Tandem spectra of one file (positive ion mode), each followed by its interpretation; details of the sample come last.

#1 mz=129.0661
(84.045,100) = C4H6NO+ (CH3NO lost) / (111.081,86) / (83.060,52) = C4H7N2+ (CH2O2 lost) / (129.066,28) = C5H9N2O2+ precursor / (100.093,16) / (98.078,11) / (84.081,10) / (86.060,7) = C4H8NO+ (HNCO lost) / (69.034,6) = C4H5O+ (CH4N2O lost) / (56.050,5) = C3H6N+ (C2H3NO2 lost) / (114.941,5) / (79.102,5)
Annotation: Ion formula C5H9N2O2+; adduct and structure open. Class: Carboxylic acids and derivatives. Confidence 1.00. Retention 5.9 min. CE 40.
Possible structures for C5H10N2O3 [M+H-H2O]+ (probability): Glutamine, NC(=O)CCC(N)C(=O)O (30%) | none of these (70%)

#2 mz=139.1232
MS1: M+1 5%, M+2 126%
(139.123,100) = C8H15N2+ precursor / (111.092,10) = C6H11N2+ (C2H4 lost) / (98.097,8) = C6H12N+ (C2H3N lost) / (92.110,6) / (70.065,4) = C4H8N+ (C4H7N lost) / (53.070,2)
Annotation: Ion formula C8H15N2+; adduct and structure open. Confidence 0.99. Retention 5.9 min. CE 40.

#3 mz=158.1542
(158.154,100) = C9H20NO+ precursor / (102.091,30) = C5H12NO+ (C4H8 lost) / (116.962,15) / (75.935,13) / (57.070,11) = C4H9+ / (112.076,10) / (58.065,9) = C3H8N+ / (72.081,9) = C4H10N+ (C5H10O lost) / (114.092,9) = C6H12NO+ (C3H8 lost) / (134.973,7) / (70.065,7) = C4H8N+ (C5H12O lost) / (98.096,6) = C6H12N+ (C3H8O lost) / (93.946,5) / (114.111,4)
Annotation: Ion formula C9H20NO+; adduct and structure open. Confidence 0.98. Retention 6.0 min. CE 40.

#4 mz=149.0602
(121.029,100) = C7H5O2+ (C2H4 lost) / (65.039,51) = C5H5+ (C4H4O2 lost) / (121.040,36) / (93.034,24) = C6H5O+ (C3H4O lost) / (105.033,10) = C7H5O+ (C2H4O lost) / (111.044,9) = C6H7O2+ (C3H2 lost) / (149.060,8) = C9H9O2+ precursor / (73.065,5) / (134.929,3)
Annotation: Ion formula C9H9O2+; adduct and structure open. Confidence 1.00. Retention 6.0 min. CE 40.
Possible structures for C9H10O3 [M+H-H2O]+ (probability): Ethyl salicylate, CCOC(=O)c1ccccc1O (20%) | 2-Ethoxybenzoic acid, CCOc1ccccc1C(=O)O (3%) | none of these (77%)

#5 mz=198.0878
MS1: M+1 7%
(110.072,100) = C5H8N3+ histidine immonium / (156.077,32) = C6H10N3O2+ (C2H2O lost) / (152.082,31) = C7H10N3O+ (CH2O2 lost) / (198.088,23) = C8H12N3O3+ precursor / (180.077,7) = C8H10N3O2+ (H2O lost) / (95.061,6) = C5H7N2+ / (115.955,4)
Annotation: [M+H]+ of N-Acetylhistidine (C8H11N3O3); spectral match. n1c[nH]c(CC(NC(C)=O)C(=O)O)c1. (Organic acids and derivatives / Carboxylic acids and derivatives). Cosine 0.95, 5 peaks. Retention 6.0 min. CE 40.

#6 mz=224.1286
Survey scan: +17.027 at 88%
(224.129,100) = C12H18NO3+ precursor / (93.070,47) = C7H9+ / (165.055,34) = C9H9O3+ (C3H9N lost) / (121.065,22) = C8H9O+ / (79.055,14) = C6H7+ / (91.055,13) = C7H7+ / (58.066,8) = C3H8N+ / (150.027,6) / (119.050,4) = C8H7O+ / (60.081,4) = C3H10N+ / (95.049,3) = C6H7O+ / (77.039,2) = C6H5+ / (149.024,2) / (103.055,2) = C8H7+
Annotation: Ion formula C12H18NO3+; adduct and structure open. Confidence 1.00. Retention 6.0 min. CE 40.
Possible structures for C12H18NO3 [M]+ (probability): tyrosine betaine, C[N+](C)(C)C(Cc1ccc(O)cc1)C(=O)O (10%) | C[N+](C)(C)CC(OC(=O)O)c1ccccc1 (in silico) (5%) | none of these (85%)

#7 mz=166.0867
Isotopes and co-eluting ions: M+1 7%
(120.081,100) = C8H10N+ (CH2O2 lost) / (103.055,6) = C8H7+ (CH5NO2 lost) / (166.087,3) = C9H12NO2+ precursor
Annotation: Neutral formula C9H11NO2 ([M+H]+); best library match Phenylalanine, SMILES NC(Cc1ccccc1)C(=O)O. Compound class: Carboxylic acids and derivatives. Retention 6.0 min. CE 40.

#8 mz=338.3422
(338.342,100) = C22H44NO+ precursor / (69.070,23) = C5H9+ / (83.086,21) = C6H11+ / (321.315,19) / (97.102,18) = C7H13+ / (234.077,17) / (303.305,17) = C22H39+ (H2O + NH3 lost) / (57.070,16) = C4H9+ / (55.055,13) = C4H7+ / (95.086,12) = C7H11+ / (81.070,10) = C6H9+ / (71.086,10) = C5H11+ / (111.117,8) = C8H15+ / (114.092,8) = C6H12NO+
Annotation: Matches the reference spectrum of FA 22:1 amide: C22H43NO, ion [M+H]+. Compound class: fatty acid amide. Retention 6.0 min. CE 40.

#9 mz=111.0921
(111.092,100) = C6H11N2+ precursor / (70.065,21) = C4H8N+ (C2H3N lost) / (83.061,8) = C4H7N2+ (C2H4 lost) / (70.040,8) / (95.024,5) / (88.004,3) / (55.055,3) = C4H7+ (C2H4N2 lost) / (69.070,2) = C5H9+ (CH2N2 lost) / (82.053,2) / (83.049,2) / (69.045,1) = C3H5N2+ (C3H6 lost)
Annotation: Ion formula C6H11N2+; adduct and structure open. Confidence 1.00. Retention 6.0 min. CE 40.

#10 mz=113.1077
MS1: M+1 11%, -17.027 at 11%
(96.081,100) = C6H10N+ (NH3 lost) / (70.065,87) = C4H8N+ (C2H5N lost) / (113.108,63) = C6H13N2+ precursor / (96.028,13) / (79.054,12) / (95.049,9) / (69.070,8) = C5H9+ (CH4N2 lost) / (103.905,7) / (81.057,7)
Annotation: Ion formula C6H13N2+; adduct and structure open. Confidence 1.00. Retention 6.0 min. CE 40.

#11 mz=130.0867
(84.045,100) = C4H6NO+ (C2H6O lost) / (84.081,9) = C5H10N+ (CH2O2 lost) / (130.087,4) = C6H12NO2+ precursor / (74.097,4) / (57.070,3) / (99.965,3)
Annotation: C6H12NO2+; most likely C6H11NO2 as [M+H]+. No structure assigned. Class: Carboxylic acids and derivatives. Confidence 0.91. Retention 6.0 min. CE 40.
Possible structures for C6H11NO2 [M+H]+ (probability): Pipecolic acid, O=C(O)C1CCCCN1 (32%) | none of these (68%)

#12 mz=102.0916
(102.092,100) = C5H12NO+ precursor / (74.097,27) = C4H12N+ (CO lost) / (74.060,27) = C3H8NO+ (C2H4 lost) / (60.081,14) = C3H10N+ (C2H2O lost) / (58.065,14) = C3H8N+ (C2H4O lost) / (84.045,12) / (59.061,9) / (56.050,6) = C3H6N+ (C2H6O lost)
Annotation: Ion formula C5H12NO+; adduct and structure open. Class: Carboxylic acids and derivatives. Confidence 1.00. Retention 6.0 min. CE 40.

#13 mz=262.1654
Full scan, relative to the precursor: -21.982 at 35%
(85.029,100) = C4H5O2+ / (262.167,77) = C12H24NO5+ precursor / (145.050,12) = C6H9O4+ / (60.081,8) = C3H10N+ / (59.050,7) = C3H7O+ / (144.103,4) = C7H14NO2+ / (91.055,4)
Annotation: Fragments are those of a acylcarnitine. Mass fits CAR 5:0;O, C12H23NO5, as [M+H]+. Retention 6.0 min. CE 40.

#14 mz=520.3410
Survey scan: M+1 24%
(184.074,100) = C5H15NO4P+ / (104.107,69) = C5H14NO+ / (86.097,43) = C5H12N+ / (125.000,38) = C2H6O4P+ / (520.341,27) = C26H51NO7P+ precursor / (226.751,13) / (60.081,8) = C3H10N+ / (304.204,7) = C15H31NO3P+ / (100.114,5) / (91.002,5) = C2H3O4+ / (67.055,5) = C5H7+
Annotation: [M+H]+ of LPC 18:2, C26H50NO7P (rule-based lipid annotation). Double-bond position and branching are not determined. Retention 6.0 min. CE 40.

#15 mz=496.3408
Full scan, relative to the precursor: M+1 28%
(184.074,100) = C5H15NO4P+ / (104.107,93) = C5H14NO+ / (86.097,68) = C5H12N+ / (125.000,49) = C2H6O4P+ / (496.340,44) = C24H51NO7P+ precursor / (60.081,19) = C3H10N+ / (71.073,10) / (478.327,9) / (57.070,7) = C4H9+ / (98.984,5) = H4O4P+ / (54.958,4) / (210.011,3)
Annotation: LPC 16:0, C24H50NO7P, [M+H]+; lysophosphatidylcholine by its class-specific fragments. Retention 6.0 min. CE 40.

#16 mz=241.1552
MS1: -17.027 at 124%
(241.155,100) = C12H21N2O3+ precursor / (171.113,15) = C8H15N2O2+ (C4H6O lost) / (125.108,12) = C7H13N2+ / (58.065,8) = C3H8N+ / (84.081,5) = C5H10N+ / (196.097,3) = C10H14NO3+ (C2H7N lost) / (128.107,2) = C7H14NO+ / (126.092,2) = C7H12NO+ / (98.097,2) = C6H12N+ / (70.065,1) = C4H8N+ / (144.102,1) = C7H14NO2+ (C5H7NO lost) / (172.097,1) = C8H14NO3+ (C4H7N lost) / (181.085,1) / (95.086,1) = C7H11+
Annotation: Best ion formula, uncertain: C12H21N2O3+. Confidence 0.78. Retention 6.0 min. CE 40.

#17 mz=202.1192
(118.087,100) = C5H12NO2+ (C3H4N2O lost) / (202.120,19) = C8H16N3O3+ precursor / (70.065,17) = C4H8N+ / (71.061,14) = C3H7N2+ / (102.092,13) = C5H12NO+ / (71.049,6) = C4H7O+ / (62.060,5) = C2H8NO+ / (88.076,3)
Annotation: Ion formula C8H16N3O3+; adduct and structure open. Confidence 0.99. Retention 6.0 min. CE 40.

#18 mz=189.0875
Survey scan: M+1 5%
(130.050,100) = C5H8NO3+ (C2H5NO lost) / (84.045,41) = C4H6NO+ / (172.061,7) = C7H10NO4+ (NH3 lost) / (147.077,4) = C5H11N2O3+ (C2H2O lost) / (129.066,3) = C5H9N2O2+ (C2H4O2 lost)
Annotation: Level 2: Aceglutamide | C7H12N2O4 | [M+H]+ | CC(=O)NC(CCC(N)=O)C(=O)O. Class: Organic acids and derivatives / Carboxylic acids and derivatives. Retention 6.1 min. CE 40.

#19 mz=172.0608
(130.050,100) = C5H8NO3+ (C2H2O lost) / (84.045,73) = C4H6NO+ (C3H4O3 lost) / (109.102,28) / (126.111,23) / (67.055,18) = C5H7+ / (102.055,14) = C4H8NO2+ (C3H2O2 lost) / (155.107,6) / (114.055,5) = C5H8NO2+ (C2H2O2 lost) / (125.108,4) / (86.097,4) / (83.086,3) / (126.092,3) / (81.070,3)
Annotation: Ion formula C7H10NO4+; adduct and structure open. Possibly formed in the source. Confidence 1.00. Retention 6.1 min. CE 40.

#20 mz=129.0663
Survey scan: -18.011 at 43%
(84.045,100) = C4H6NO+ (CH3NO lost) / (111.082,81) / (83.061,55) = C4H7N2+ (CH2O2 lost) / (129.066,33) = C5H9N2O2+ precursor / (84.081,26) / (100.094,18) / (86.060,10) = C4H8NO+ (HNCO lost) / (98.078,7) / (101.070,7) / (56.050,6) = C3H6N+ (C2H3NO2 lost) / (69.034,5) = C4H5O+ (CH4N2O lost) / (102.921,5)
Annotation: Ion formula C5H9N2O2+; adduct and structure open. Class: Carboxylic acids and derivatives. Confidence 1.00. Retention 6.1 min. CE 40.
Possible structures for C5H10N2O3 [M+H-H2O]+ (probability): Glutamine, NC(=O)CCC(N)C(=O)O (30%) | none of these (70%)

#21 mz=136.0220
(136.022,100) = C7H6NS+ precursor / (109.011,6) = C6H5S+ (HCN lost) / (94.065,1) / (77.039,1) = C6H5+ (CHNS lost)
Annotation: Ion formula C7H6NS+; adduct and structure open. Confidence 1.00. Retention 6.1 min. CE 40.

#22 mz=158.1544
(158.154,100) = C9H20NO+ precursor / (102.092,30) = C5H12NO+ (C4H8 lost) / (116.962,16) / (75.936,13) / (57.070,12) = C4H9+ / (112.076,12) / (114.092,9) = C6H12NO+ (C3H8 lost) / (134.974,9) / (70.065,9) = C4H8N+ (C5H12O lost) / (58.065,8) = C3H8N+ / (72.081,8) = C4H10N+ (C5H10O lost) / (112.059,6) / (95.086,4) = C7H11+ (C2H9NO lost) / (98.097,4) = C6H12N+ (C3H8O lost)
Annotation: Ion formula C9H20NO+; adduct and structure open. Confidence 0.98. Retention 6.1 min. CE 40.

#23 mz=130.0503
(84.045,100) = C4H6NO+ (CH2O2 lost) / (84.081,53) / (130.050,13) = C5H8NO3+ precursor / (57.070,5) / (69.918,4)
Annotation: Ion formula C5H8NO3+; adduct and structure open. Possibly formed in the source. Confidence 1.00. Retention 6.1 min. CE 40.

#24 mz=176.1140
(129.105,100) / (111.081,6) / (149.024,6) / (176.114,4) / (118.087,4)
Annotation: Unknown. Retention 6.2 min. CE 40.

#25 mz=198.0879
(110.072,100) = C5H8N3+ histidine immonium / (156.077,32) = C6H10N3O2+ (C2H2O lost) / (152.082,30) = C7H10N3O+ (CH2O2 lost) / (198.088,23) = C8H12N3O3+ precursor / (180.077,7) = C8H10N3O2+ (H2O lost) / (95.061,6) = C5H7N2+ / (115.954,4) / (133.965,3)
Annotation: Neutral formula C8H11N3O3 ([M+H]+); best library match N-Acetylhistidine, SMILES CC(=O)NC(Cc1cnc[nH]1)C(=O)O. Class: Carboxylic acids and derivatives. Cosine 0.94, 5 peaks. Retention 6.2 min. CE 40.

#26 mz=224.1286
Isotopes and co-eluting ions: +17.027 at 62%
(224.129,100) = C12H18NO3+ precursor / (93.070,48) = C7H9+ / (165.055,33) = C9H9O3+ (C3H9N lost) / (121.065,20) = C8H9O+ / (79.054,16) = C6H7+ / (91.055,12) = C7H7+ / (58.066,7) = C3H8N+ / (60.081,5) = C3H10N+ / (119.050,5) = C8H7O+ / (150.027,4) / (95.049,3) = C6H7O+ / (77.039,2) = C6H5+ / (103.055,2) = C8H7+ / (149.024,2)
Annotation: Ion formula C12H18NO3+; adduct and structure open. Confidence 1.00. Retention 6.2 min. CE 40.
Possible structures for C12H18NO3 [M]+ (probability): tyrosine betaine, C[N+](C)(C)C(Cc1ccc(O)cc1)C(=O)O (10%) | C[N+](C)(C)CC(OC(=O)O)c1ccccc1 (in silico) (5%) | none of these (85%)

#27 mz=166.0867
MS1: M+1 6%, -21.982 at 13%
(120.081,100) = C8H10N+ (CH2O2 lost) / (103.054,7) = C8H7+ (CH5NO2 lost) / (166.086,4) = C9H12NO2+ precursor
Annotation: Ion formula C9H12NO2+; adduct and structure open. Class: Carboxylic acids and derivatives. Confidence 1.00. Retention 6.2 min. CE 40.

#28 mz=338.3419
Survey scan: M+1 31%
(338.342,100) = C22H44NO+ precursor / (69.070,34) = C5H9+ / (83.086,25) = C6H11+ / (97.101,25) = C7H13+ / (321.316,24) = C22H41O+ (NH3 lost) / (57.070,22) = C4H9+ / (234.078,22) / (55.055,17) = C4H7+ / (71.086,15) = C5H11+ / (95.086,14) = C7H11+ / (303.306,14) = C22H39+ (H2O + NH3 lost) / (135.117,13) = C10H15+ / (81.070,13) = C6H9+ / (111.117,10) = C8H15+
Annotation: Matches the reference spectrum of FA 22:1 amide: C22H43NO, ion [M+H]+. (fatty acid amide). Retention 6.2 min. CE 40.

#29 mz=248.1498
(85.029,100) = C4H5O2+ / (248.150,73) = C11H22NO5+ precursor / (103.039,12) = C4H7O3+ / (189.076,9) = C8H13O5+ (C3H9N lost) / (60.081,8) = C3H10N+ / (145.050,3) / (144.102,3) = C7H14NO2+
Annotation: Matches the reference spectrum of CAR 4:0;O: C11H21NO5, ion [M+H]+. Class: acylcarnitine. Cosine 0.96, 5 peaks. Retention 6.2 min. CE 40.

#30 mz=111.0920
(111.092,100) = C6H11N2+ precursor / (70.065,22) = C4H8N+ (C2H3N lost) / (83.060,9) = C4H7N2+ (C2H4 lost) / (70.040,8) / (88.005,3) / (69.070,3) = C5H9+ (CH2N2 lost) / (82.053,2) / (55.055,2) = C4H7+ (C2H4N2 lost) / (95.025,2)
Annotation: Ion formula C6H11N2+; adduct and structure open. Confidence 1.00. Retention 6.2 min. CE 40.

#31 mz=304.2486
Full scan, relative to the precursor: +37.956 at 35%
(111.117,100) = C8H15+ / (91.054,98) = C7H7+ / (69.070,57) = C5H9+ / (58.065,33) / (199.170,27) = C12H23O2+ / (212.239,26) = C14H30N+ (C2H4O4 lost) / (104.071,14) / (215.128,9) / (113.059,9) = C6H9O2+ / (291.215,8) / (55.055,8) = C4H7+ / (81.980,7) / (67.935,6)
Annotation: Ion formula C16H34NO4+; adduct and structure open. Confidence 0.99. Retention 6.2 min. CE 40.

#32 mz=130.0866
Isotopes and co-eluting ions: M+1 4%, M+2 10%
(84.081,100) = C5H10N+ (CH2O2 lost) / (84.045,88) = C4H6NO+ (C2H6O lost) / (130.087,23) = C6H12NO2+ precursor
Annotation: C6H12NO2+; most likely C6H11NO2 as [M+H]+. No structure assigned. Class: Carboxylic acids and derivatives. Confidence 0.99. Retention 6.2 min. CE 40.
Possible structures for C6H11NO2 [M+H]+ (probability): Pipecolic acid, O=C(O)C1CCCCN1 (50%) | none of these (50%)

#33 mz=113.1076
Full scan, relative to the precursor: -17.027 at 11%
(96.081,100) = C6H10N+ (NH3 lost) / (70.065,85) = C4H8N+ (C2H5N lost) / (113.108,58) = C6H13N2+ precursor / (79.054,16) / (69.070,9) = C5H9+ (CH4N2 lost) / (95.086,6) / (71.049,6)
Annotation: Ion formula C6H13N2+; adduct and structure open. Confidence 1.00. Retention 6.2 min. CE 40.

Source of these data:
Instrument: Thermo Q Exactive HF-X Orbitrap
Run type: pooled QC
Method: positive ion data-dependent MS/MS
Sample: chromatography: HILIC; SeQuant ZIC- pHILIC (150 x 2.1mm,5um); material: Blood (serum)
Project: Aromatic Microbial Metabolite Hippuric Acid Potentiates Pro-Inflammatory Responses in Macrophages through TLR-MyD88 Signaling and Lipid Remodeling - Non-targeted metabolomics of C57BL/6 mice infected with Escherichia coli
